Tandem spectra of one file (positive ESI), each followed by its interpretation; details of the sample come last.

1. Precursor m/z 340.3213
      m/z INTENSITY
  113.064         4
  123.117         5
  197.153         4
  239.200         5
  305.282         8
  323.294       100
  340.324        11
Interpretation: The ion is C21H42NO2+. (p = 0.99). Elutes at 3.5 min.
Assigned peaks: 123.117 C9H15+; 197.153 C12H21O2+; 239.200 C15H27O2+; 305.282 C21H37O+ loss of H2O + NH3; 323.294 C21H39O2+ loss of NH3; 340.324 precursor

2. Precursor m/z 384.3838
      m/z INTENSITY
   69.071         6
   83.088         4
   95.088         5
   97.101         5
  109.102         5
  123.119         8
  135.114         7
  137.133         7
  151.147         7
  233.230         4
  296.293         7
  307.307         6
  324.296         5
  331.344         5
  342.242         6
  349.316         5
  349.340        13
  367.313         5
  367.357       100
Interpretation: The ion is C24H50NO2+. Class: Fatty Acyls. (p = 0.98). Elutes at 3.5 min.
Assigned peaks: 69.071 C5H9+; 97.101 C7H13+; 109.102 C8H13+; 137.133 C10H17+; 151.147 C11H19+; 296.293 C19H38NO+ loss of C5H12O; 367.357 C24H47O2+ loss of NH3

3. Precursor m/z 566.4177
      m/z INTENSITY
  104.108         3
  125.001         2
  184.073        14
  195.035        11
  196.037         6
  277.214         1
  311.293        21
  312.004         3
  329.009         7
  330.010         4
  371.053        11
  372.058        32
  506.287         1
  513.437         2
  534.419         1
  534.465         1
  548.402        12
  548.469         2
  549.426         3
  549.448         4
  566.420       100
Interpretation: Fragments are those of a lysophosphatidylcholine. Mass fits LPC 21:0, C29H60NO7P, as [M+H]+. Elutes at 3.8 min.
Assigned peaks: 125.001 C2H6O4P+; 184.073 C5H15NO4P+; 196.037 C5H11NO5P+; 311.293 C20H39O2+; 566.420 precursor

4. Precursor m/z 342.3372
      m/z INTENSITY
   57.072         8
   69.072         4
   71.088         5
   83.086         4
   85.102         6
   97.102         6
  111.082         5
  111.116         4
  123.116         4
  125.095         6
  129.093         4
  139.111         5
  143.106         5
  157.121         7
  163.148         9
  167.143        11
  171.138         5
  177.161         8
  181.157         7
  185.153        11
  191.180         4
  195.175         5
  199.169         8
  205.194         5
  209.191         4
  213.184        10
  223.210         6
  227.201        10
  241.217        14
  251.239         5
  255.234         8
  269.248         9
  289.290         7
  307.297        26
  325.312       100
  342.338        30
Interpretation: The ion is C21H44NO2+. (p = 0.96). Elutes at 3.8 min.
Assigned peaks: 83.086 C6H11+; 85.102 C6H13+; 97.102 C7H13+; 111.082 C7H11O+; 111.116 C8H15+; 123.116 C9H15+; 125.095 C8H13O+; 143.106 C8H15O2+; 163.148 C12H19+; 167.143 C11H19O+; 171.138 C10H19O2+; 185.153 C11H21O2+; 199.169 C12H23O2+; 213.184 C13H25O2+; 227.201 C14H27O2+; 241.217 C15H29O2+; 269.248 C17H33O2+ loss of C4H11N; 289.290 C21H37+ loss of 2 H2O + NH3; 325.312 C21H41O2+ loss of NH3; 342.338 precursor

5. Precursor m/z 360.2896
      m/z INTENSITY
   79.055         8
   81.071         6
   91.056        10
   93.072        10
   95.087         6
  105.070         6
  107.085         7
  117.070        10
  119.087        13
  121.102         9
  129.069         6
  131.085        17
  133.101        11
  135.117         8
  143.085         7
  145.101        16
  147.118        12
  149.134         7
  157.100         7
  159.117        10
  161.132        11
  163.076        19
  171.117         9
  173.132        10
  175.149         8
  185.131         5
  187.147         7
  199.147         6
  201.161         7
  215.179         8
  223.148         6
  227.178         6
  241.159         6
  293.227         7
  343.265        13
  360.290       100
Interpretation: The ion is C23H38NO2+. (p = 0.97). Elutes at 3.9 min.
Assigned peaks: 79.055 C6H7+; 95.087 C7H11+; 105.070 C8H9+; 107.085 C8H11+; 117.070 C9H9+; 119.087 C9H11+; 121.102 C9H13+; 129.069 C10H9+; 131.085 C10H11+; 133.101 C10H13+; 135.117 C10H15+; 143.085 C11H11+; 145.101 C11H13+; 147.118 C11H15+; 149.134 C11H17+; 157.100 C12H13+; 159.117 C12H15+; 161.132 C12H17+; 163.076 C10H11O2+; 171.117 C13H15+; 173.132 C13H17+; 175.149 C13H19+; 187.147 C14H19+; 199.147 C15H19+; 215.179 C16H23+; 293.227 C22H29+ loss of CH9NO2; 343.265 C23H35O2+ loss of NH3; 360.290 precursor

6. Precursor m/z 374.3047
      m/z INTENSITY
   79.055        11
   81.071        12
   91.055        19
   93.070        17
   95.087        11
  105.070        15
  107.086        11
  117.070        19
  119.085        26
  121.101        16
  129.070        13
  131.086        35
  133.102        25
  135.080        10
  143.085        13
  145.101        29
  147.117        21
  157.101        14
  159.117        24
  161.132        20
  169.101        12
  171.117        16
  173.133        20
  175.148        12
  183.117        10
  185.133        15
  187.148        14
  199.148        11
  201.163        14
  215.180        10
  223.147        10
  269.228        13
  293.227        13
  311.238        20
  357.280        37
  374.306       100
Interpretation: Ion formula probably C24H40NO2+. (p = 0.69). Elutes at 4.3 min.
Assigned peaks: 79.055 C6H7+; 81.071 C6H9+; 91.055 C7H7+; 93.070 C7H9+; 95.087 C7H11+; 105.070 C8H9+; 107.086 C8H11+; 117.070 C9H9+; 119.085 C9H11+; 121.101 C9H13+; 129.070 C10H9+; 131.086 C10H11+; 133.102 C10H13+; 135.080 C9H11O+; 143.085 C11H11+; 145.101 C11H13+; 147.117 C11H15+; 157.101 C12H13+; 159.117 C12H15+; 161.132 C12H17+; 169.101 C13H13+; 171.117 C13H15+; 173.133 C13H17+; 175.148 C13H19+; 183.117 C14H15+; 185.133 C14H17+; 187.148 C14H19+; 199.148 C15H19+; 201.163 C15H21+; 215.180 C16H23+; 269.228 C20H29+; 293.227 C22H29+ loss of C2H11NO2; 311.238 C22H31O+ loss of C2H9NO; 357.280 C24H37O2+ loss of NH3; 374.306 precursor

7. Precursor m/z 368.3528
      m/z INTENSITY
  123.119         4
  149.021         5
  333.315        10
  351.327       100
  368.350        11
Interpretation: The ion is C23H46NO2+. Class: Fatty Acyls. (p = 0.97). Elutes at 4.4 min.
Assigned peaks: 333.315 C23H41O+ loss of H2O + NH3; 351.327 C23H43O2+ loss of NH3; 368.350 precursor

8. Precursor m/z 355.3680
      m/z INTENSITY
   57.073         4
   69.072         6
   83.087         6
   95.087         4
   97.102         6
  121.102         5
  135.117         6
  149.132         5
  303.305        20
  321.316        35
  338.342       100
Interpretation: Ion formula probably C22H47N2O+. (p = 0.81). Elutes at 4.6 min.
Assigned peaks: 95.087 C7H11+; 97.102 C7H13+; 121.102 C9H13+; 135.117 C10H15+; 149.132 C11H17+; 338.342 C22H44NO+ loss of NH3

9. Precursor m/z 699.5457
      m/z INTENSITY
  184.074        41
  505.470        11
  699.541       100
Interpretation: [M+H]+ of SM 34:3;O2, C39H75N2O6P (rule-based lipid annotation). Elutes at 4.7 min.
Assigned peaks: 184.074 C5H15NO4P+; 505.470 C32H61N2O2+; 699.541 precursor

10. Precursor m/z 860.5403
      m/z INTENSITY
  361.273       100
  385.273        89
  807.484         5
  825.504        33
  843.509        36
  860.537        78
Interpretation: Ion formula probably C48H79NO10P+. Elutes at 4.8 min.
Assigned peaks: 361.273 C23H37O3+; 825.504 C48H74O9P+ loss of H2O + NH3; 860.537 precursor

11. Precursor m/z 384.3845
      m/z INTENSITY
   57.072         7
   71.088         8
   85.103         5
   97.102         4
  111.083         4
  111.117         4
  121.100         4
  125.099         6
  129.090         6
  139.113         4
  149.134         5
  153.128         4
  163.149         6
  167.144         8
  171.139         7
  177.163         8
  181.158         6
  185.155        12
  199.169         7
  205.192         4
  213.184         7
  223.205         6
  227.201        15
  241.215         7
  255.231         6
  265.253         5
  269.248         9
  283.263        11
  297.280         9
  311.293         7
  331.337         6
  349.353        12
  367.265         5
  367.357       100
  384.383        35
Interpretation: The ion is C24H50NO2+. Class: Fatty Acyls. (p = 0.99). Elutes at 4.9 min.
Assigned peaks: 97.102 C7H13+; 111.117 C8H15+; 121.100 C9H13+; 139.113 C9H15O+; 153.128 C10H17O+; 163.149 C12H19+; 167.144 C11H19O+; 177.163 C13H21+; 181.158 C12H21O+; 199.169 C12H23O2+; 213.184 C13H25O2+; 227.201 C14H27O2+; 241.215 C15H29O2+; 255.231 C16H31O2+; 269.248 C17H33O2+; 283.263 C18H35O2+; 297.280 C19H37O2+ loss of C5H13N; 311.293 C20H39O2+ loss of C4H11N; 331.337 C24H43+ loss of 2 H2O + NH3; 367.357 C24H47O2+ loss of NH3; 384.383 precursor

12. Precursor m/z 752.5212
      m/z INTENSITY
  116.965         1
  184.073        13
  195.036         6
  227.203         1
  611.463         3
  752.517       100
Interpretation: Level 3: PC 34:5 | C42H74NO8P | [M+H]+. Elutes at 5.0 min.
Assigned peaks: 184.073 C5H15NO4P+; 752.517 precursor

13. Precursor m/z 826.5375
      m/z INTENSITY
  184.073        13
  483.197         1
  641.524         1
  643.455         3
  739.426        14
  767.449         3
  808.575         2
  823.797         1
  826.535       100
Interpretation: Level 3: PC 40:10 | C48H76NO8P | [M+H]+. Elutes at 5.0 min.
Assigned peaks: 184.073 C5H15NO4P+; 826.535 precursor

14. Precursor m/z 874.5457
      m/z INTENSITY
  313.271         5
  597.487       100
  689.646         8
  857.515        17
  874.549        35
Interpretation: Lipid: PI 36:5 (C45H77O13P, [M+NH4]+). Elutes at 5.0 min.
Assigned peaks: 857.515 C45H78O13P+ loss of NH3; 874.549 precursor

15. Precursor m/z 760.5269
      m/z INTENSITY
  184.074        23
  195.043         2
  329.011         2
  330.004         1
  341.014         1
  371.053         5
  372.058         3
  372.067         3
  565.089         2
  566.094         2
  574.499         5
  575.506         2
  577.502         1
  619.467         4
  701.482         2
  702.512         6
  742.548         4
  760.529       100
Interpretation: Lipid: PC O-36:8 (C44H74NO7P, [M+H]+). Elutes at 5.0 min.
Assigned peaks: 184.074 C5H15NO4P+; 575.506 C37H67O4+; 760.529 precursor

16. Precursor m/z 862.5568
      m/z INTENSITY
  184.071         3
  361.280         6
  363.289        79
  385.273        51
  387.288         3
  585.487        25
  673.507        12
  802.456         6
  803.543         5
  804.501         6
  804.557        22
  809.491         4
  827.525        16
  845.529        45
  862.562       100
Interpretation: The ion is C48H81NO10P+. Class: Glycerophospholipids. (p = 1.00). Elutes at 5.0 min.
Assigned peaks: 363.289 C23H39O3+; 387.288 C25H39O3+; 585.487 C38H65O4+; 804.557 C46H79NO8P+ loss of C2H2O2; 827.525 C48H76O9P+ loss of H2O + NH3; 845.529 C48H78O10P+ loss of NH3; 862.562 precursor

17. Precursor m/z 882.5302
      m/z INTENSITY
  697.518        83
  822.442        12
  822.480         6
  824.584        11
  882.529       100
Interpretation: Fragments are those of a phosphatidylserine. Mass fits PS 44:11, C50H76NO10P, as [M+H]+. Elutes at 5.1 min.
Assigned peaks: 822.442 C47H67O10P+•; 882.529 precursor

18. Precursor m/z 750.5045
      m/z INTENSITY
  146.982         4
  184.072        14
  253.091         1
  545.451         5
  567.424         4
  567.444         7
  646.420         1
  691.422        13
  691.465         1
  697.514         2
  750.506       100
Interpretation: The ion is C40H74NNaO8P+. Class: Glycerophospholipids. (p = 0.98). Elutes at 5.1 min.
Assigned peaks: 146.982 C2H5NaO4P+; 184.072 C10H11NNaO+; 567.444 C37H59O4+; 691.465 C38H69NaO7P+ loss of C2H5NO; 697.514 C40H74O7P+ loss of NNaO; 750.506 precursor

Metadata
Sample origin: Mus musculus
Health: diabetic
Material: Kidney
Method: positive ion mode
Genotype: db/db diabetic
Study: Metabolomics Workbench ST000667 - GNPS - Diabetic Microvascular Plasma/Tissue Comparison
